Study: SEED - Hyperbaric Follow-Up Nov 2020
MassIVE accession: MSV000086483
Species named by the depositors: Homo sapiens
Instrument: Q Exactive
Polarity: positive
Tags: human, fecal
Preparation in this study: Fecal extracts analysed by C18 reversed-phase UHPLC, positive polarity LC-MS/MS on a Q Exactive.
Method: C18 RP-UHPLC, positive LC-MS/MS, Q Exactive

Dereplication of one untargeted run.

dict(SpectrumId=1, PrecursorMz=389.2689, ChargeState="1+", RetentionTimeS=27, peak_mz=[81.0704, 83.0863, 93.0706, 95.0861, 105.0704, 107.0861, 109.1015, 121.0655, 133.1012, 143.0858, 145.1013, 147.1169, 157.1016, 159.1167, 175.1117, 183.1163, 185.1324, 197.1323, 199.1486, 209.1329, 225.1641, 227.1433, 229.1586, 235.1486, 243.1386, 245.1531, 253.1590, 271.1702, 293.1875, 297.1860, 307.2449, 317.2266, 335.2375, 353.2474, 371.2584, 389.2713], rel_int=[9, 9, 7, 11, 6, 6, 7, 5, 8, 8, 8, 5, 9, 9, 7, 6, 5, 10, 9, 10, 9, 11, 7, 20, 7, 15, 19, 17, 6, 6, 8, 25, 71, 100, 46, 17], ion=["C6H9+", "C6H11+", "C7H9+", "C7H11+", "C8H9+", "C8H11+", "C8H13+", "C8H9O+", "C10H13+", "C11H11+", "C11H13+", "C11H15+", "C12H13+", "C12H15+", "C12H15O+", "", "C14H17+", "C15H17+", "C15H19+", "C16H17+", "C17H21+", "C16H19O+", "", "", "C16H19O2+", "", "", "C18H23O2+", "", "", "", "C24H29+", "C24H31O+", "C24H33O2+", "C24H35O3+", "precursor"])
Call: Ion formula C24H37O4+; adduct and structure open. Class: Steroids and steroid derivatives. (p = 1.00)

dict(SpectrumId=2, PrecursorMz=371.2579, ChargeState="1+", RetentionTimeS=27, peak_mz=[55.0551, 57.0707, 71.0864, 81.0706, 83.0861, 93.0705, 95.0861, 101.0601, 107.0859, 111.0444, 121.1016, 129.0548, 133.1014, 145.1008, 147.0651, 147.1170, 159.1170, 185.1332, 193.1234, 197.1329, 199.1476, 209.1331, 211.1487, 223.1478, 225.1631, 227.1437, 229.1591, 235.1476, 241.1588, 253.1594, 307.2418, 317.2257, 335.2373, 353.2481, 353.2914, 371.2590], rel_int=[6, 6, 8, 10, 5, 9, 9, 22, 7, 25, 5, 26, 5, 6, 13, 6, 11, 6, 8, 13, 5, 7, 7, 7, 5, 8, 5, 5, 7, 6, 6, 14, 50, 100, 6, 65], ion=["C4H7+", "C4H9+", "C5H11+", "C6H9+", "C6H11+", "C7H9+", "C7H11+", "C5H9O2+", "C8H11+", "C6H7O2+", "C9H13+", "C6H9O3+", "C10H13+", "C11H13+", "", "C11H15+", "C12H15+", "C14H17+", "C12H17O2+", "C15H17+", "", "C16H17+", "C16H19+", "", "", "C16H19O+", "C16H21O+", "", "C17H21O+", "C18H21O+", "", "", "C24H31O+", "C24H33O2+", "", "precursor"])
Call: Ion formula C24H35O3+; adduct and structure open. Class: Steroids and steroid derivatives. (p = 0.99)

dict(SpectrumId=3, PrecursorMz=407.2786, ChargeState="1+", RetentionTimeS=27, peak_mz=[81.0706, 93.0705, 95.0862, 107.0861, 109.1015, 119.0858, 121.1015, 133.1012, 145.1015, 147.1173, 157.1015, 159.1171, 161.1328, 185.1326, 197.1325, 199.1485, 209.1330, 211.1485, 213.1640, 225.1642, 227.1427, 231.1754, 235.1493, 243.1381, 245.1541, 253.1591, 271.1701, 285.1850, 297.1851, 307.2416, 317.2251, 325.2540, 335.2371, 353.2477, 371.2586, 389.2677], rel_int=[7, 7, 8, 11, 11, 6, 7, 7, 10, 11, 11, 9, 6, 6, 13, 12, 8, 6, 15, 10, 12, 7, 12, 42, 15, 10, 16, 7, 7, 39, 14, 11, 35, 100, 37, 18], ion=["C6H9+", "C7H9+", "C7H11+", "C8H11+", "C8H13+", "C9H11+", "C9H13+", "C10H13+", "C11H13+", "C11H15+", "C12H13+", "C12H15+", "C12H17+", "C14H17+", "C15H17+", "C15H19+", "C16H17+", "C16H19+", "C16H21+", "", "", "C16H23O+", "", "", "C16H21O2+", "", "", "", "", "", "", "C23H33O+", "C24H31O+", "C24H33O2+", "C24H35O3+", ""])
Call: [M+H]+ of 3-alpha-7-beta-12-keto (C24H38O5); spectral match. CC(CCC(=O)O)C1CCC2C3C(O)CC4CC(O)CCC4(C)C3CC(=O)C12C. Compound class: Lipids and lipid-like molecules > Steroids and steroid derivatives.

dict(SpectrumId=4, PrecursorMz=366.1397, ChargeState="1+", RetentionTimeS=29, peak_mz=[70.0494, 83.0500, 91.8848, 91.8902, 101.0604, 103.0392, 113.0602, 115.0395, 127.0392, 187.0600, 217.0709, 226.9399, 259.0815], rel_int=[4, 8, 3, 6, 7, 4, 100, 36, 29, 14, 76, 4, 18], ion=["", "C5H7O+", "", "", "C5H9O2+", "C4H7O3+", "C6H9O2+", "C5H7O3+", "C6H7O3+", "C8H11O5+", "C9H13O6+", "", "C11H15O7+"])
Call: Likely formula C14H20O10 ([M+NH4]+, ion C14H24NO10+). Class: Carboxylic acids and derivatives. (p = 0.97)

dict(SpectrumId=5, PrecursorMz=352.2335, ChargeState="1+", RetentionTimeS=30, peak_mz=[55.0552, 57.0709, 59.0501, 61.0294, 69.0706, 81.0704, 83.0861, 85.0655, 93.0706, 95.0167, 95.0864, 97.0657, 99.0448, 99.0810, 101.0605, 103.0394, 109.0653, 113.0602, 113.0971, 123.1172, 125.1334, 131.0709, 155.1432, 173.1543, 185.1538, 215.1637], rel_int=[4, 6, 3, 3, 32, 15, 19, 4, 3, 4, 8, 10, 4, 11, 7, 15, 5, 7, 3, 29, 4, 6, 66, 7, 100, 5], ion=["C4H7+", "C4H9+", "", "", "C5H9+", "C6H9+", "C6H11+", "C5H9O+", "", "", "C7H11+", "C6H9O+", "", "C6H11O+", "C5H9O2+", "C4H7O3+", "C7H9O+", "C6H9O2+", "", "C9H15+", "", "C6H11O3+", "C10H19O+", "C10H21O2+", "C11H21O2+", ""])
Call: Likely formula C16H30O7 ([M+NH4]+, ion C16H34NO7+). Class: Carboxylic acids and derivatives. (p = 0.96)

dict(SpectrumId=6, PrecursorMz=281.2475, ChargeState="1+", RetentionTimeS=31, peak_mz=[55.0550, 57.0708, 67.0550, 69.0706, 71.0499, 71.0862, 81.0705, 83.0861, 85.0654, 85.1018, 93.0705, 95.0862, 97.0654, 97.1017, 99.0447, 105.0710, 107.0861, 109.1018, 111.0810, 113.0604, 121.1015, 123.0808, 123.1172, 127.0759, 133.1017, 135.1168, 137.1327, 141.1278, 147.1176, 149.1324, 163.1482, 200.8818, 223.2057, 245.2267, 263.2375, 281.2468], rel_int=[11, 27, 27, 17, 25, 23, 61, 24, 29, 12, 10, 100, 13, 12, 42, 8, 21, 52, 14, 8, 19, 12, 18, 8, 12, 20, 14, 13, 13, 16, 14, 9, 10, 19, 12, 43], ion=["C4H7+", "C4H9+", "C5H7+", "C5H9+", "C4H7O+", "C5H11+", "C6H9+", "C6H11+", "C5H9O+", "C6H13+", "C7H9+", "C7H11+", "C6H9O+", "C7H13+", "C5H7O2+", "C8H9+", "C8H11+", "C8H13+", "C7H11O+", "C6H9O2+", "C9H13+", "C8H11O+", "C9H15+", "C7H11O2+", "C10H13+", "C10H15+", "C10H17+", "C9H17O+", "C11H15+", "C11H17+", "C12H19+", "", "C15H27O+", "C18H29+", "C18H31O+", "precursor"])
Call: Ion formula C18H33O2+; adduct and structure open. (p = 1.00)

dict(SpectrumId=7, PrecursorMz=293.2117, ChargeState="1+", RetentionTimeS=34, peak_mz=[57.0707, 69.0706, 71.0499, 81.0340, 81.0707, 85.0655, 93.0704, 95.0497, 95.0863, 99.0447, 105.0701, 107.0494, 107.0860, 109.0652, 109.1015, 111.0444, 119.0857, 121.1016, 123.0807, 123.1172, 133.1015, 137.0595, 137.0962, 147.1167, 151.0756, 161.0961, 161.1326, 163.1118, 165.1279, 179.1436, 217.1582, 233.1904, 235.1698, 251.1994, 275.2013, 293.2109], rel_int=[14, 13, 17, 19, 42, 28, 18, 100, 32, 27, 13, 55, 20, 31, 20, 13, 16, 13, 29, 12, 23, 14, 20, 15, 35, 18, 14, 17, 16, 23, 19, 13, 32, 18, 67, 74], ion=["C4H9+", "C5H9+", "C4H7O+", "C5H5O+", "C6H9+", "C5H9O+", "C7H9+", "C6H7O+", "C7H11+", "C5H7O2+", "C8H9+", "C7H7O+", "C8H11+", "C7H9O+", "C8H13+", "C6H7O2+", "C9H11+", "C9H13+", "C8H11O+", "C9H15+", "C10H13+", "C8H9O2+", "C9H13O+", "C11H15+", "C9H11O2+", "C11H13O+", "C12H17+", "C11H15O+", "C11H17O+", "C12H19O+", "", "C16H25O+", "C15H23O2+", "", "C18H27O2+", "precursor"])
Call: Ion formula C18H29O3+; adduct and structure open. (p = 0.99)

dict(SpectrumId=8, PrecursorMz=615.3153, ChargeState="1+", RetentionTimeS=34, peak_mz=[146.0577, 188.0680, 202.0842, 313.1523, 325.1518, 371.3796, 377.8657, 395.3036], rel_int=[10, 6, 74, 100, 32, 4, 4, 4], ion=["C7H9NNaO+", "", "C10H13NNaO2+", "", "C14H21N4O5+", "", "", ""])
Call: Likely formula C33H44N4O6 ([M+Na]+, ion C33H44N4NaO6+). Class: Tetrapyrroles and derivatives. (p = 0.98).
Ranked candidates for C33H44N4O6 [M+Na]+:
  Urobilinogen, CCC1=C(C)C(Cc2[nH]c(Cc3[nH]c(CC4NC(=O)C(C)=C4CC)c(C)c3CCC(=O)O)c(CCC(=O)O)c2C)NC1=O: 0.43
  CCC1=C(C)C(Cc2[nH]c(Cc3[nH]c(CC4NC(=O)C(CC)=C4C)c(C)c3CCC(=O)O)c(CCC(=O)O)c2C)NC1=O: 0.08
  other: 0.49
